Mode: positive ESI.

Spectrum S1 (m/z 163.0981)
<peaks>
	54.034  0.98 C3H4N+ (loss of C5H7N3)
	68.050  0.02
	81.045  0.80 C4H5N2+ (loss of C4H6N2)
	82.053  0.75
	95.061  0.14 C5H7N2+ (loss of C3H4N2)
	97.076  0.04 C5H9N2+ (loss of C3H2N2)
	98.071  0.02
	105.045  0.01
	120.056  0.02
	122.071  1.00 C6H8N3+ (loss of C2H3N)
	123.079  0.39 C6H9N3+•
	136.087  0.15 C7H10N3+ (loss of HCN)
	140.082  0.11
	146.071  0.02
	163.098  0.48 C8H11N4+ (precursor)
</peaks>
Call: Composition C8H11N4+; not identified further. Confidence 1.00. Retention 542 s.

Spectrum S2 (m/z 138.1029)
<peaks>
	54.034  0.07 C3H4N+ (loss of C4H8N2)
	55.055  0.03
	56.050  0.90 C3H6N+ (loss of C4H6N2)
	58.065  0.03
	68.050  0.05 C4H6N+ (loss of C3H6N2)
	69.045  0.06 C3H5N2+ (loss of C4H7N)
	70.029  0.03
	70.065  0.14 C4H8N+ (loss of C3H4N2)
	80.037  0.04
	80.049  0.10 C5H6N+ (loss of C2H6N2)
	81.045  0.05 C4H5N2+ (loss of C3H7N)
	82.053  0.03
	82.065  0.09 C5H8N+ (loss of C2H4N2)
	83.060  0.13 C4H7N2+ (loss of C3H5N)
	94.065  0.06 C6H8N+ (loss of CH4N2)
	95.060  0.18 C5H7N2+ (loss of C2H5N)
	96.056  0.19 C4H6N3+ (loss of C3H6)
	96.068  0.03
	96.081  0.05 C6H10N+ (loss of CH2N2)
	97.040  0.08
	97.076  0.34 C5H9N2+ (loss of C2H3N)
	98.084  0.03
	110.071  0.04
	111.056  0.04
	111.092  0.04 C6H11N2+ (loss of HCN)
	120.056  0.04
	121.076  0.23 C7H9N2+ (loss of NH3)
	138.103  1.00 C7H12N3+ (precursor)
</peaks>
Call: Composition C7H12N3+; not identified further. Confidence 1.00. Retention 542 s.

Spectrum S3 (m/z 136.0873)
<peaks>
	54.034  0.05 C3H4N+ (loss of C4H6N2)
	55.029  0.02 C2H3N2+ (loss of C5H7N)
	67.029  0.01
	68.013  0.01
	68.050  0.13 C4H6N+ (loss of C3H4N2)
	81.045  0.02 C4H5N2+ (loss of C3H5N)
	83.060  0.03 C4H7N2+ (loss of C3H3N)
	91.054  0.10
	92.066  0.01
	94.065  0.03 C6H8N+ (loss of CH2N2)
	95.060  0.44 C5H7N2+ (loss of C2H3N)
	96.056  0.09 C4H6N3+ (loss of C3H4)
	96.068  0.15
	107.060  0.02 C6H7N2+ (loss of CH3N)
	109.076  0.28 C6H9N2+ (loss of HCN)
	110.071  0.02
	115.090  0.01
	117.132  0.01
	118.065  0.03
	119.036  0.03
	119.061  0.03 C7H7N2+ (loss of NH3)
	136.087  1.00 C7H10N3+ (precursor)
</peaks>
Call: Composition C7H10N3+; not identified further. Confidence 1.00. Retention 542 s.

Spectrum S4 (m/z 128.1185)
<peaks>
	58.065  0.02
	59.061  0.08 C2H7N2+ (loss of C4H7N)
	68.050  0.01
	70.065  0.65 C4H8N+ (loss of C2H6N2)
	82.065  0.01
	83.061  0.01
	84.081  0.01
	85.076  0.33 C4H9N2+ (loss of C2H5N)
	86.060  0.01
	86.096  0.01
	87.092  0.02
	111.092  1.00 C6H11N2+ (loss of NH3)
	128.118  0.13 C6H14N3+ (precursor)
</peaks>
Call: Ion C6H14N3+, likely [M+H]+ of C6H13N3; structure open. Confidence 0.91. Retention 543 s.
Ranked candidates for C6H13N3 [M+H]+: 2-(2-methyl-4,5-dihydroimidazol-1-yl)ethanamine, CC1=NCCN1CCN 0.23; (2-methyl-1,4,5,6-tetrahydropyrimidin-6-yl)methanamine, CC1=NCCC(CN)N1 0.06; 2,6-dimethyl-1,4,5,6-tetrahydropyrimidin-4-amine, CC1=NC(N)CC(C)N1 0.04; not listed 0.67

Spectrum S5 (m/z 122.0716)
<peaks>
	54.034  0.12 C3H4N+ (loss of C3H4N2)
	56.050  0.09 C3H6N+ (loss of C3H2N2)
	57.034  0.05
	64.018  0.01
	68.050  0.03 C4H6N+ (loss of C2H2N2)
	74.060  0.01
	81.045  0.33 C4H5N2+ (loss of C2H3N)
	82.048  0.01
	82.053  0.05
	94.065  0.01
	95.060  0.09 C5H7N2+ (loss of HCN)
	104.071  0.11
	105.045  0.03 C6H5N2+ (loss of NH3)
	105.070  0.14
	120.088  0.01
	122.072  1.00 C6H8N3+ (precursor)
</peaks>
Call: Composition C6H8N3+; not identified further. Confidence 1.00. Retention 543 s.

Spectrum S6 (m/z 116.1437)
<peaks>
	55.054  0.01
	56.050  0.01
	57.045  0.01
	57.070  0.01
	58.065  0.02 C3H8N+ (loss of C4H10)
	59.061  0.01
	60.045  0.01
	70.065  0.16
	71.049  0.01
	72.044  0.01
	72.081  0.04 C4H10N+ (loss of C3H8)
	74.096  0.48 C4H12N+ (loss of C3H6)
	75.055  0.02
	81.070  0.02
	86.097  0.01
	98.071  0.02
	98.097  0.07
	99.044  0.01
	99.055  0.01
	99.092  0.01
	100.040  0.01
	100.112  0.02
	116.144  1.00 C7H18N+ (precursor)
</peaks>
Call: Ion C7H18N+, likely [M+H]+ of C7H17N; structure open. Likely class: Organonitrogen compounds. Confidence 0.97. Retention 543 s.
Ranked candidates for C7H17N [M+H]+: N,N-diethylpropan-2-amine, CCN(CC)C(C)C 0.10; CCCN(CC)CC 0.06; not listed 0.84

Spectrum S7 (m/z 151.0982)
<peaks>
	56.050  0.02
	59.061  0.01
	67.029  0.03
	68.050  0.07 C4H6N+ (loss of C3H5N3)
	69.045  0.13 C3H5N2+ (loss of C4H6N2)
	81.045  0.03
	82.065  0.03
	83.060  0.09 C4H7N2+ (loss of C3H4N2)
	84.055  0.02
	85.076  0.02
	87.004  0.02
	93.045  0.06 C5H5N2+ (loss of C2H6N2)
	95.060  0.02
	96.055  0.03
	97.076  0.02
	98.071  0.01
	107.060  0.02
	108.056  0.02
	109.076  0.07 C6H9N2+ (loss of CH2N2)
	110.071  0.45 C5H8N3+ (loss of C2H3N)
	111.079  1.00
	121.064  0.01
	122.071  0.04 C6H8N3+ (loss of CH3N)
	124.087  0.13 C6H10N3+ (loss of HCN)
	134.071  0.11 C7H8N3+ (loss of NH3)
	151.098  0.75 C7H11N4+ (precursor)
</peaks>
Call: Composition C7H11N4+; not identified further. Confidence 0.99. Retention 544 s.

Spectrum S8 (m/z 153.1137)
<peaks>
	54.034  0.01
	56.050  0.01
	59.061  0.04
	68.050  0.05 C4H6N+ (loss of C3H7N3)
	69.045  0.03
	70.040  0.01
	70.065  0.19 C4H8N+ (loss of C3H5N3)
	71.060  0.08 C3H7N2+ (loss of C4H6N2)
	72.081  0.04
	83.061  0.02
	84.081  0.01
	85.040  0.01
	85.076  0.13 C4H9N2+ (loss of C3H4N2)
	95.060  0.19 C5H7N2+ (loss of C2H6N2)
	97.063  0.01
	97.076  0.02
	98.071  0.02
	108.056  0.01
	109.076  0.04 C6H9N2+ (loss of CH4N2)
	110.071  0.31 C5H8N3+ (loss of C2H5N)
	111.080  0.18
	111.092  0.26 C6H11N2+ (loss of CH2N2)
	112.050  0.02
	112.087  1.00 C5H10N3+ (loss of C2H3N)
	126.103  0.05 C6H12N3+ (loss of HCN)
	136.087  0.22 C7H10N3+ (loss of NH3)
	153.114  0.77 C7H13N4+ (precursor)
</peaks>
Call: Composition C7H13N4+; not identified further. Confidence 0.98. Retention 545 s.

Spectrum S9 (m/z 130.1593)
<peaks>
	55.054  0.02 C4H7+ (loss of C4H13N)
	57.070  0.07 C4H9+ (loss of C4H11N)
	59.061  0.06
	70.065  0.04
	71.060  0.01
	72.044  0.02
	72.081  0.18 C4H10N+ (loss of C4H10)
	74.024  0.08
	74.096  0.09 C4H12N+ (loss of C4H8)
	77.999  0.01
	84.044  0.01
	84.081  0.05
	85.065  0.01
	85.076  0.07
	86.006  0.01
	86.060  0.01
	86.097  0.02 C5H12N+ (loss of C3H8)
	87.004  0.11
	87.092  0.02
	88.112  0.42 C5H14N+ (loss of C3H6)
	96.045  0.01
	96.081  0.01
	102.092  0.01
	112.051  0.01
	113.071  0.05
	113.107  0.02
	113.964  0.03
	130.159  1.00 C8H20N+ (precursor)
</peaks>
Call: Composition C8H20N+; not identified further. Likely class: Organonitrogen compounds. Confidence 1.00. Retention 545 s.

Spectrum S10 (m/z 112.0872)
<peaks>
	54.034  0.04 C3H4N+ (loss of C2H6N2)
	56.050  0.03 C3H6N+ (loss of C2H4N2)
	58.065  0.01 C3H8N+ (loss of C2H2N2)
	59.061  0.01 C2H7N2+ (loss of C3H3N)
	67.029  0.01
	68.050  0.03 C4H6N+ (loss of CH4N2)
	69.045  0.01 C3H5N2+ (loss of C2H5N)
	69.070  0.01
	70.065  0.16 C4H8N+ (loss of CH2N2)
	71.060  0.16 C3H7N2+ (loss of C2H3N)
	81.045  0.01 C4H5N2+ (loss of CH5N)
	83.060  0.08 C4H7N2+ (loss of CH3N)
	84.056  0.01
	85.076  0.08 C4H9N2+ (loss of HCN)
	95.024  0.01
	95.061  0.08 C5H7N2+ (loss of NH3)
	97.064  0.01
	112.087  1.00 C5H10N3+ (precursor)
</peaks>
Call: Composition C5H10N3+; not identified further. Confidence 1.00. Retention 545 s.

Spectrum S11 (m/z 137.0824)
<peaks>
	51.052  0.02
	54.034  0.02
	55.029  0.26 C2H3N2+ (loss of C4H6N2)
	55.042  0.05
	56.037  0.02
	59.061  0.09 C2H7N2+ (loss of C4H2N2)
	67.029  0.03
	68.050  0.03
	69.045  0.16 C3H5N2+ (loss of C3H4N2)
	70.065  0.02
	79.029  0.09 C4H3N2+ (loss of C2H6N2)
	83.060  0.11 C4H7N2+ (loss of C2H2N2)
	95.060  0.16 C5H7N2+ (loss of CH2N2)
	96.056  1.00 C4H6N3+ (loss of C2H3N)
	97.063  0.10
	100.959  0.02
	108.056  0.05 C5H6N3+ (loss of CH3N)
	110.071  0.26 C5H8N3+ (loss of HCN)
	110.078  0.05
	120.056  0.07 C6H6N3+ (loss of NH3)
	137.082  0.98 C6H9N4+ (precursor)
</peaks>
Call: Composition C6H9N4+; not identified further. Confidence 1.00. Retention 546 s.

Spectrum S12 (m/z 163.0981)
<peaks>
	54.034  0.63 C3H4N+ (loss of C5H7N3)
	81.045  0.62 C4H5N2+ (loss of C4H6N2)
	82.053  0.61
	83.060  0.01
	95.060  0.07 C5H7N2+ (loss of C3H4N2)
	97.076  0.05 C5H9N2+ (loss of C3H2N2)
	98.071  0.02
	105.045  0.01
	120.056  0.01
	122.071  1.00 C6H8N3+ (loss of C2H3N)
	123.079  0.41 C6H9N3+•
	136.087  0.15 C7H10N3+ (loss of HCN)
	140.082  0.08
	163.098  0.52 C8H11N4+ (precursor)
</peaks>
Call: Composition C8H11N4+; not identified further. Confidence 1.00. Retention 546 s.

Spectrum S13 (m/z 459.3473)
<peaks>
	55.055  0.11 C4H7+
	57.070  0.04 C4H9+
	67.054  0.05 C5H7+
	69.070  0.16 C5H9+
	81.070  0.14 C6H9+
	83.085  0.08 C6H11+
	93.070  0.06 C7H9+
	95.086  0.11 C7H11+
	97.101  0.06 C7H13+
	107.085  0.05 C8H11+
	109.101  0.10 C8H13+
	119.086  0.04 C9H11+
	121.101  0.05 C9H13+
	123.117  0.04
	135.080  0.04
	137.096  0.09 C9H13O+
	149.096  0.15 C10H13O+
	163.112  0.07 C11H15O+
	165.091  1.00 C10H13O2+
	177.091  0.10 C11H13O2+
	191.107  0.10 C12H15O2+
	199.112  0.06 C14H15O+
	203.107  0.06 C13H15O2+
	205.123  0.14 C13H17O2+
	413.343  0.06 C28H45O2+ (loss of CH2O2)
	423.325  0.03
	441.336  0.20 C29H45O3+ (loss of H2O)
	459.347  0.08 C29H47O4+ (precursor)
</peaks>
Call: Ion C29H47O4+, likely [M+H]+ of C29H46O4; structure open. Likely class: Prenol lipids. Confidence 0.73. Retention 546 s.
Ranked candidates for C29H46O4 [M+H]+: CC(=CCCC(C)CCCC(C)CCCC1(C)CCc2c(C)c(O)c(C)c(C)c2O1)C(=O)O (in silico) 0.14; Cc1c(C)c2c(c(C=O)c1O)CCC(C)(C(=O)CCC(C)CCCC(C)CCCC(C)C)O2 0.10; not listed 0.76

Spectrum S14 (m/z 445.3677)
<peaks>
	55.055  0.18 C4H7+
	57.070  0.11 C4H9+
	67.054  0.05 C5H7+
	69.070  0.26 C5H9+
	71.086  0.08 C5H11+
	81.070  0.09 C6H9+
	83.086  0.17 C6H11+
	93.070  0.07 C7H9+
	95.086  0.07 C7H11+
	97.101  0.09 C7H13+
	107.086  0.07 C8H11+
	109.101  0.08 C8H13+
	111.117  0.06 C8H15+
	119.086  0.07 C9H11+
	137.096  0.08 C9H13O+
	149.096  0.15 C10H13O+
	163.111  0.04 C11H15O+
	165.091  1.00 C10H13O2+
	175.112  0.04 C12H15O+
	177.091  0.08 C11H13O2+
	179.107  0.06 C11H15O2+
	191.107  0.10 C12H15O2+
	203.107  0.05 C13H15O2+
	205.122  0.13 C13H17O2+
	219.139  0.04 C14H19O2+
	231.138  0.06 C15H19O2+
	427.357  0.27 C29H47O2+ (loss of H2O)
	445.367  0.08 C29H49O3+ (precursor)
</peaks>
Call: Composition C29H49O3+; not identified further. Likely class: Prenol lipids. Confidence 1.00. Retention 546 s.

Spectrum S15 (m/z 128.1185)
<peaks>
	58.065  0.02
	59.061  0.07 C2H7N2+ (loss of C4H7N)
	70.065  0.49 C4H8N+ (loss of C2H6N2)
	82.065  0.02
	83.060  0.01
	85.076  0.35 C4H9N2+ (loss of C2H5N)
	86.060  0.01
	86.096  0.01
	87.092  0.01
	111.092  1.00 C6H11N2+ (loss of NH3)
	128.118  0.15 C6H14N3+ (precursor)
</peaks>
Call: Ion C6H14N3+, likely [M+H]+ of C6H13N3; structure open. Confidence 0.91. Retention 547 s.
Ranked candidates for C6H13N3 [M+H]+: 2-(2-methyl-4,5-dihydroimidazol-1-yl)ethanamine, CC1=NCCN1CCN 0.23; (2-methyl-1,4,5,6-tetrahydropyrimidin-6-yl)methanamine, CC1=NCCC(CN)N1 0.06; 2,6-dimethyl-1,4,5,6-tetrahydropyrimidin-4-amine, CC1=NC(N)CC(C)N1 0.04; not listed 0.67

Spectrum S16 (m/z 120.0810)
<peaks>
	52.019  0.09 C3H2N+ (loss of C5H8)
	53.026  0.01
	54.034  0.02 C3H4N+ (loss of C5H6)
	56.050  0.01
	59.061  0.01
	60.064  0.01
	74.060  0.02
	79.029  0.18
	80.037  0.15
	81.045  0.02
	85.114  0.01
	91.054  0.03 C7H7+ (loss of CH3N)
	93.045  0.05
	93.070  0.07 C7H9+ (loss of HCN)
	103.054  0.30 C8H7+ (loss of NH3)
	115.931  0.01
	120.081  1.00 C8H10N+ (precursor)
</peaks>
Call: Composition C8H10N+; not identified further. Confidence 1.00. Retention 547 s.

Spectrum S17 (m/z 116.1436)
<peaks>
	55.055  0.02
	56.050  0.01
	57.045  0.01
	58.065  0.02 C3H8N+ (loss of C4H10)
	59.060  0.01
	60.045  0.01
	70.065  0.15
	71.060  0.02
	72.081  0.05 C4H10N+ (loss of C3H8)
	74.060  0.01
	74.096  0.45 C4H12N+ (loss of C3H6)
	75.055  0.02
	81.070  0.01
	98.060  0.01
	98.071  0.01
	98.096  0.06
	100.039  0.01
	100.112  0.02 C6H14N+ (loss of CH4)
	116.143  1.00 C7H18N+ (precursor)
</peaks>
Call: Ion C7H18N+, likely [M+H]+ of C7H17N; structure open. Likely class: Organonitrogen compounds. Confidence 0.97. Retention 547 s.
Ranked candidates for C7H17N [M+H]+: N,N-diethylpropan-2-amine, CCN(CC)C(C)C 0.10; CCCN(CC)CC 0.06; not listed 0.84

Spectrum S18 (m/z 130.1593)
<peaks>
	55.055  0.03 C4H7+ (loss of C4H13N)
	57.070  0.08 C4H9+ (loss of C4H11N)
	59.061  0.06
	60.045  0.01
	70.065  0.04
	72.044  0.03
	72.081  0.22 C4H10N+ (loss of C4H10)
	74.024  0.10
	74.096  0.08 C4H12N+ (loss of C4H8)
	77.999  0.01
	84.044  0.01
	84.081  0.04
	85.065  0.01
	85.076  0.09
	86.060  0.01
	86.096  0.02 C5H12N+ (loss of C3H8)
	87.004  0.04
	87.092  0.03
	88.112  0.40 C5H14N+ (loss of C3H6)
	96.044  0.01
	102.091  0.01
	103.055  0.01
	112.051  0.02
	113.071  0.05
	113.099  0.01
	113.107  0.02
	113.964  0.01
	130.159  1.00 C8H20N+ (precursor)
</peaks>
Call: Composition C8H20N+; not identified further. Likely class: Organonitrogen compounds. Confidence 1.00. Retention 549 s.

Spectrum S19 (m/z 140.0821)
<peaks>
	54.034  0.02
	56.050  0.07 C3H6N+ (loss of C3H4N2O)
	57.045  0.07 C2H5N2+ (loss of C4H5NO)
	58.029  0.21 C2H4NO+ (loss of C4H6N2)
	58.065  0.11 C3H8N+ (loss of C3H2N2O)
	59.061  0.03
	68.050  0.04
	70.065  0.05 C4H8N+ (loss of C2H2N2O)
	71.060  0.10 C3H7N2+ (loss of C3H3NO)
	72.044  0.04 C3H6NO+ (loss of C3H4N2)
	72.081  0.02
	81.045  0.06 C4H5N2+ (loss of C2H5NO)
	82.065  0.05 C5H8N+ (loss of CH2N2O)
	83.061  0.04 C4H7N2+ (loss of C2H3NO)
	95.060  0.07 C5H7N2+ (loss of CH3NO)
	96.081  0.02
	97.076  0.09 C5H9N2+ (loss of HNCO)
	98.071  1.00 C4H8N3+ (loss of C2H2O)
	98.096  0.03
	99.055  0.17 C4H7N2O+ (loss of C2H3N)
	99.074  0.04
	99.092  0.05
	108.068  0.06
	111.092  0.02
	116.972  0.03
	122.071  0.39 C6H8N3+ (loss of H2O)
	123.092  0.06
	140.082  0.37 C6H10N3O+ (precursor)
</peaks>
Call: Ion C6H10N3O+, likely [M+H]+ of C6H9N3O; structure open. Confidence 0.85. Retention 549 s.

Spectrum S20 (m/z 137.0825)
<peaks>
	54.034  0.03
	55.029  0.25 C2H3N2+ (loss of C4H6N2)
	55.042  0.04
	56.050  0.02
	59.061  0.10 C2H7N2+ (loss of C4H2N2)
	67.029  0.05 C3H3N2+ (loss of C3H6N2)
	68.050  0.04
	69.045  0.20 C3H5N2+ (loss of C3H4N2)
	70.065  0.02
	79.029  0.12 C4H3N2+ (loss of C2H6N2)
	81.045  0.03
	83.060  0.12 C4H7N2+ (loss of C2H2N2)
	88.889  0.01
	94.065  0.02
	95.060  0.14 C5H7N2+ (loss of CH2N2)
	96.056  1.00 C4H6N3+ (loss of C2H3N)
	97.064  0.12
	108.056  0.03
	110.071  0.28 C5H8N3+ (loss of HCN)
	110.079  0.04
	114.066  0.03
	120.056  0.06 C6H6N3+ (loss of NH3)
	137.082  0.81 C6H9N4+ (precursor)
</peaks>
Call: Composition C6H9N4+; not identified further. Confidence 1.00. Retention 549 s.

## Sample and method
Organism: Mus musculus
Instrument: Q Exactive
Study: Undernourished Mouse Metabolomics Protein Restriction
